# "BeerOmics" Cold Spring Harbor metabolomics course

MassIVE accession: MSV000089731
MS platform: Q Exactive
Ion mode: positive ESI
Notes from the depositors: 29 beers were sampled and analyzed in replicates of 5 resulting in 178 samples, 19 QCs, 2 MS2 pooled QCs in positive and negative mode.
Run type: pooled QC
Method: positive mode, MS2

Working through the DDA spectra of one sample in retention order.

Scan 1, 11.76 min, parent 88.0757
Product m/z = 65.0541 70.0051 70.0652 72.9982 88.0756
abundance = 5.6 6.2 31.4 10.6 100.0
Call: Ion C4H10NO+, likely [M+H]+ of C4H9NO; structure open. Estimated probability 0.98.
Structure candidates for C4H9NO [M+H]+, most likely first: 2-(1-Aziridinyl)ethanol, OCCN1CC1, p=30% | 2-aminobut-3-en-2-ol, C=CC(C)(N)O, p=5% | (1-methylaziridin-2-yl)methanol, CN1CC1CO, p=4% | not listed, p=61%

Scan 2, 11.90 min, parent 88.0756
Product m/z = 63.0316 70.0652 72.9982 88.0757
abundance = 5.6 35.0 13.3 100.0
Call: Ion C4H10NO+, likely [M+H]+ of C4H9NO; structure open. Estimated probability 0.97.
Structure candidates for C4H9NO [M+H]+, most likely first: 2-(1-Aziridinyl)ethanol, OCCN1CC1, p=26% | (1-methylaziridin-2-yl)methanol, CN1CC1CO, p=5% | 2-aminobut-3-en-2-ol, C=CC(C)(N)O, p=5% | not listed, p=64%

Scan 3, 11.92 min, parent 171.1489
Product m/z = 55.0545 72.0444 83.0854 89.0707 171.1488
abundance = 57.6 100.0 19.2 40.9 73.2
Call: Ion C9H19N2O+, likely [M+H]+ of C9H18N2O; structure open. Estimated probability 0.98.
Structure candidates for C9H18N2O [M+H]+, most likely first: 3-Cyclohexyl-1,1-dimethylurea, CN(C)C(=O)NC1CCCCC1, p=26% | not listed, p=74%

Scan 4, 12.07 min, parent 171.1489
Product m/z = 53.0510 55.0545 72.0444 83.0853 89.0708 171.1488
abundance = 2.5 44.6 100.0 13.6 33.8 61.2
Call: Ion C9H19N2O+, likely [M+H]+ of C9H18N2O; structure open. Estimated probability 0.98.
Structure candidates for C9H18N2O [M+H]+, most likely first: 3-Cyclohexyl-1,1-dimethylurea, CN(C)C(=O)NC1CCCCC1, p=26% | not listed, p=74%

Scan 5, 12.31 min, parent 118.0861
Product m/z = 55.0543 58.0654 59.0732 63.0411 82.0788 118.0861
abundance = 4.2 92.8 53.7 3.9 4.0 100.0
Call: Ion formula C5H12NO2+; adduct and structure open. Estimated probability 1.00.

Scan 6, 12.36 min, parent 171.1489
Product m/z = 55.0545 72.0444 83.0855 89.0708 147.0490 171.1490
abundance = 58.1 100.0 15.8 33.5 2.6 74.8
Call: Ion C9H19N2O+, likely [M+H]+ of C9H18N2O; structure open. Estimated probability 0.98.
Structure candidates for C9H18N2O [M+H]+, most likely first: 3-Cyclohexyl-1,1-dimethylurea, CN(C)C(=O)NC1CCCCC1, p=26% | not listed, p=74%

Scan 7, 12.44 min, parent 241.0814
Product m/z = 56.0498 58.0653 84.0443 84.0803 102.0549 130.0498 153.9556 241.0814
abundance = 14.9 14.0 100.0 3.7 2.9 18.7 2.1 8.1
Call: Ion formula C10H13N2O5+; adduct and structure open. Estimated probability 0.99.
Structure candidates for C10H14N2O6 [M+H-H2O]+, most likely first: PyroGlu-Glu, O=C(O)CCC(NC(=O)C1CCC(=O)N1)C(=O)O, p=21% | O=C(O)CCC1N=C(O)C(CCC(=O)O)N=C1O, p=4% | NC(CCC(=O)O)C(=O)N1C(=O)CCC1C(=O)O (in silico), p=3% | not listed, p=72%

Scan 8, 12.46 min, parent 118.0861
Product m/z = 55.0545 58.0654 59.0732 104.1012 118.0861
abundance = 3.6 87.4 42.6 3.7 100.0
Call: Ion formula C5H12NO2+; adduct and structure open. Estimated probability 1.00.

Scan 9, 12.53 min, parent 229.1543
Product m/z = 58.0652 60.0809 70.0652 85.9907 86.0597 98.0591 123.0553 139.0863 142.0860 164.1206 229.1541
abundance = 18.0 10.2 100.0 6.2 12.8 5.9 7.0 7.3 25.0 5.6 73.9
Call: Ion formula C11H21N2O3+; adduct and structure open. Estimated probability 0.99.
Structure candidates for C11H20N2O3 [M]+, most likely first: Tmap, CC(C(=O)N1CCCC1C(=O)[O-])[N+](C)(C)C, p=30% | not listed, p=70%

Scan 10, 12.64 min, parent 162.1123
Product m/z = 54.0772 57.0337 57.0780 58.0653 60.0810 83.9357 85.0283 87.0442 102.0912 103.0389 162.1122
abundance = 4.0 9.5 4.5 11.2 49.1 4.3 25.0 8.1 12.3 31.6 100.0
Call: Fragment formulas: 103.0389 C4H7O3+, 60.0810 C3H10N+. Ion formula C7H16NO3+; adduct and structure open. Estimated probability 1.00.

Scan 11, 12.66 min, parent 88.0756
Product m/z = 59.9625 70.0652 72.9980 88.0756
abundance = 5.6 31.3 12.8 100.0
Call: Ion C4H10NO+, likely [M+H]+ of C4H9NO; structure open. Estimated probability 0.97.
Structure candidates for C4H9NO [M+H]+, most likely first: 2-(1-Aziridinyl)ethanol, OCCN1CC1, p=26% | 2-aminobut-3-en-2-ol, C=CC(C)(N)O, p=5% | (1-methylaziridin-2-yl)methanol, CN1CC1CO, p=4% | not listed, p=65%

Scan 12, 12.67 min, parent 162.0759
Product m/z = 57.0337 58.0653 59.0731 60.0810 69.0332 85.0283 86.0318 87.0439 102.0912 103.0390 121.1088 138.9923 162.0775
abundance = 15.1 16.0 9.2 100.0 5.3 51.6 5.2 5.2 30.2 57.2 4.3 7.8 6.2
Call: Ion formula C6H12NO4+; adduct and structure open. Estimated probability 1.00.

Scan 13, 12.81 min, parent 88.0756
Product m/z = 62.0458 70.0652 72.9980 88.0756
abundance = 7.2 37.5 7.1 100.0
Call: Ion C4H10NO+, likely [M+H]+ of C4H9NO; structure open. Estimated probability 0.97.
Structure candidates for C4H9NO [M+H]+, most likely first: 2-(1-Aziridinyl)ethanol, OCCN1CC1, p=26% | (1-methylaziridin-2-yl)methanol, CN1CC1CO, p=5% | 2-aminobut-3-en-2-ol, C=CC(C)(N)O, p=5% | not listed, p=64%

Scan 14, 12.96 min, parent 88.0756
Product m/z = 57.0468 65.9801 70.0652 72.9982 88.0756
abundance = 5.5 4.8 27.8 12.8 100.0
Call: Ion C4H10NO+, likely [M+H]+ of C4H9NO; structure open. Estimated probability 0.98.
Structure candidates for C4H9NO [M+H]+, most likely first: 2-(1-Aziridinyl)ethanol, OCCN1CC1, p=30% | 2-aminobut-3-en-2-ol, C=CC(C)(N)O, p=4% | 3-aminobut-3-en-2-ol, C=C(N)C(C)O, p=3% | not listed, p=63%

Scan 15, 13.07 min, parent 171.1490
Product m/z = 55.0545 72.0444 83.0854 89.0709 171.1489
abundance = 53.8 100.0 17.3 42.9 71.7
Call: Ion C9H19N2O+, likely [M+H]+ of C9H18N2O; structure open. Estimated probability 0.98.
Structure candidates for C9H18N2O [M+H]+, most likely first: 3-Cyclohexyl-1,1-dimethylurea, CN(C)C(=O)NC1CCCCC1, p=26% | not listed, p=74%

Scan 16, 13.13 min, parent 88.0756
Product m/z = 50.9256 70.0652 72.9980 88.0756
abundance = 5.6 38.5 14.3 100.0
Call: Ion C4H10NO+, likely [M+H]+ of C4H9NO; structure open. Estimated probability 0.97.
Structure candidates for C4H9NO [M+H]+, most likely first: 2-(1-Aziridinyl)ethanol, OCCN1CC1, p=26% | (1-methylaziridin-2-yl)methanol, CN1CC1CO, p=5% | 1-(methylamino)prop-2-en-1-ol, C=CC(O)NC, p=4% | not listed, p=65%

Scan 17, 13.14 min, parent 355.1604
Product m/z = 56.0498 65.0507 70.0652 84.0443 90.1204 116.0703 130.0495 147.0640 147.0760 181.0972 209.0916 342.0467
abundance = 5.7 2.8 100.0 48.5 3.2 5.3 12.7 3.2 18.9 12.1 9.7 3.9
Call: Fragments: 147.0760 C5H11N2O3+, 84.0443 C4H6NO+, 70.0652 C4H8N+. Ion C15H23N4O6+, likely [M+H]+ of C15H22N4O6; structure open. Estimated probability 0.92.
Structure candidates, most likely first: Glu-Pro-Gln, NC(=O)CCC(NC(=O)C1CCCN1C(=O)C(N)CCC(=O)O)C(=O)O as [M+H-H2O]+, p=19% | NC(=O)CCC(NC(=O)C1CCCN1C(=O)C1CCC(=O)N1)C(=O)O as [M+H]+ (in silico), p=15% | not listed, p=66%

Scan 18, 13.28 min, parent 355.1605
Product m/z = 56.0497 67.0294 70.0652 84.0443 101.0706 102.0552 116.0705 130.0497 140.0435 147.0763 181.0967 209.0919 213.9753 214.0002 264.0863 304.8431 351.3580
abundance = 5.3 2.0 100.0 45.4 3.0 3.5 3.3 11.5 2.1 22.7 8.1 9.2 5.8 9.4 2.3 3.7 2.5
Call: Fragment formulas: 209.0919 C10H13N2O3+, 181.0967 C9H13N2O2+, 147.0763 C5H11N2O3+, 130.0497 C5H8NO3+, 84.0443 C4H6NO+, 70.0652 C4H8N+. Ion C15H23N4O6+, likely [M+H]+ of C15H22N4O6; structure open. Estimated probability 0.92.
Structure candidates, most likely first: Glu-Pro-Gln, NC(=O)CCC(NC(=O)C1CCCN1C(=O)C(N)CCC(=O)O)C(=O)O as [M+H-H2O]+, p=19% | NC(=O)CCC(NC(=O)C1CCCN1C(=O)C1CCC(=O)N1)C(=O)O as [M+H]+ (in silico), p=15% | not listed, p=66%

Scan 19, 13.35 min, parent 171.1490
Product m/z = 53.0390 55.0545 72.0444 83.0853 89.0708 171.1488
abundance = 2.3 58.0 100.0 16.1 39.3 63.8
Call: Fragments: 89.0708 C3H9N2O+, 83.0853 C6H11+, 72.0444 C3H6NO+, 55.0545 C4H7+. Ion C9H19N2O+, likely [M+H]+ of C9H18N2O; structure open. Estimated probability 0.98.
Structure candidates for C9H18N2O [M+H]+, most likely first: 3-Cyclohexyl-1,1-dimethylurea, CN(C)C(=O)NC1CCCCC1, p=26% | not listed, p=74%

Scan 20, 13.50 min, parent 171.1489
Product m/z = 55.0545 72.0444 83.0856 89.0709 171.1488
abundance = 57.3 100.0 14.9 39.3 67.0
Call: Assigned ions: 72.0444 C3H6NO+, 55.0545 C4H7+. Ion C9H19N2O+, likely [M+H]+ of C9H18N2O; structure open. Estimated probability 0.98.
Structure candidates for C9H18N2O [M+H]+, most likely first: 3-Cyclohexyl-1,1-dimethylurea, CN(C)C(=O)NC1CCCCC1, p=26% | not listed, p=74%

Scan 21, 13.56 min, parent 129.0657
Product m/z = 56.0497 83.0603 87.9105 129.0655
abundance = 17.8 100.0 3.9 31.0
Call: Assigned ions: 83.0603 C4H7N2+, 56.0497 C3H6N+. Ion C5H9N2O2+, likely [M+H]+ of C5H8N2O2; structure open. Estimated probability 0.91.

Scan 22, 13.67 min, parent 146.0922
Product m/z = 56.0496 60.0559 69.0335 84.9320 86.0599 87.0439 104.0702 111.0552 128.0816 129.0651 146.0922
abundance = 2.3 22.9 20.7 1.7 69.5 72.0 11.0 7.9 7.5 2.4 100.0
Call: [M+H]+, C5H11N3O2, N=C(N)NCCCC(=O)O, 4-guanidinobutanoic acid [level 2]

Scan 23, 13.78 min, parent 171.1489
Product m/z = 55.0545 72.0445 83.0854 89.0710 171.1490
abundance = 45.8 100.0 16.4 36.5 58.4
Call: Ion C9H19N2O+, likely [M+H]+ of C9H18N2O; structure open. Estimated probability 0.98.
Structure candidates for C9H18N2O [M+H]+, most likely first: 3-Cyclohexyl-1,1-dimethylurea, CN(C)C(=O)NC1CCCCC1, p=26% | not listed, p=74%

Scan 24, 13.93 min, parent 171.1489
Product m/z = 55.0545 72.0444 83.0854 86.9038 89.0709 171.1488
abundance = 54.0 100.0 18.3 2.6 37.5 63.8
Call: Ion C9H19N2O+, likely [M+H]+ of C9H18N2O; structure open. Estimated probability 0.98.
Structure candidates for C9H18N2O [M+H]+, most likely first: 3-Cyclohexyl-1,1-dimethylurea, CN(C)C(=O)NC1CCCCC1, p=26% | not listed, p=74%

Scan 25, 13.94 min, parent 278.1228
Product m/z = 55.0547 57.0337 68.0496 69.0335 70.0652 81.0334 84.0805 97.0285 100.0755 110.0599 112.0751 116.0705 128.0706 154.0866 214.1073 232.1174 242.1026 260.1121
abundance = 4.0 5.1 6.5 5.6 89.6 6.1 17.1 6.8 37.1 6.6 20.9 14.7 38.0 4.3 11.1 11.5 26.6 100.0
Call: Ion C11H20NO7+, likely [M+H]+ of C11H19NO7; structure open. Estimated probability 1.00.
Structure candidates for C11H19NO7 [M+H]+, most likely first: O=C(CN1CCCC1C(=O)O)C(O)C(O)C(O)CO, p=16% | N-(1-Deoxy-1-fructosyl)proline, O=C(O)C1CCCN1CC1(O)OC(CO)C(O)C1O, p=15% | O=C(O)C1CCCN1CC1(O)OCC(O)C(O)C1O, p=9% | not listed, p=60%

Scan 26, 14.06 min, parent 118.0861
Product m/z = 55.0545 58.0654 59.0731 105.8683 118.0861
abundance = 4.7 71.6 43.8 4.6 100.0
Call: Ion formula C5H12NO2+; adduct and structure open. Estimated probability 1.00.

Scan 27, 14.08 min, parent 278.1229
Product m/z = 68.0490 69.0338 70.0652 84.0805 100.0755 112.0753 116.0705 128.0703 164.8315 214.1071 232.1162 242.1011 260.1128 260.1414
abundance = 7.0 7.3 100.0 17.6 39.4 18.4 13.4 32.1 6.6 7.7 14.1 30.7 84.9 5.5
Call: Ion C11H20NO7+, likely [M+H]+ of C11H19NO7; structure open. Estimated probability 1.00.
Structure candidates for C11H19NO7 [M+H]+, most likely first: O=C(CN1CCCC1C(=O)O)C(O)C(O)C(O)CO, p=16% | N-(1-Deoxy-1-fructosyl)proline, O=C(O)C1CCCN1CC1(O)OC(CO)C(O)C1O, p=15% | O=C(O)C1CCCN1CC1(O)OCC(O)C(O)C1O, p=9% | not listed, p=60%

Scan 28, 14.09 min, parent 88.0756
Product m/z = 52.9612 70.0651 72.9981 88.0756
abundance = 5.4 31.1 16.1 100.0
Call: Ion C4H10NO+, likely [M+H]+ of C4H9NO; structure open. Estimated probability 0.97.
Structure candidates for C4H9NO [M+H]+, most likely first: 2-(1-Aziridinyl)ethanol, OCCN1CC1, p=26% | (1-methylaziridin-2-yl)methanol, CN1CC1CO, p=6% | 1-(methylamino)prop-2-en-1-ol, C=CC(O)NC, p=4% | not listed, p=64%

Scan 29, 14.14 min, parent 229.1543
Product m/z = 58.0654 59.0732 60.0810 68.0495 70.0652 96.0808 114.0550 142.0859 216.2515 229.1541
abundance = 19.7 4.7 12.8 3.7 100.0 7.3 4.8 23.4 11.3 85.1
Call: Ion formula C11H21N2O3+; adduct and structure open. Estimated probability 0.99.
Structure candidates for C11H20N2O3 [M]+, most likely first: Tmap, CC(C(=O)N1CCCC1C(=O)[O-])[N+](C)(C)C, p=30% | not listed, p=70%
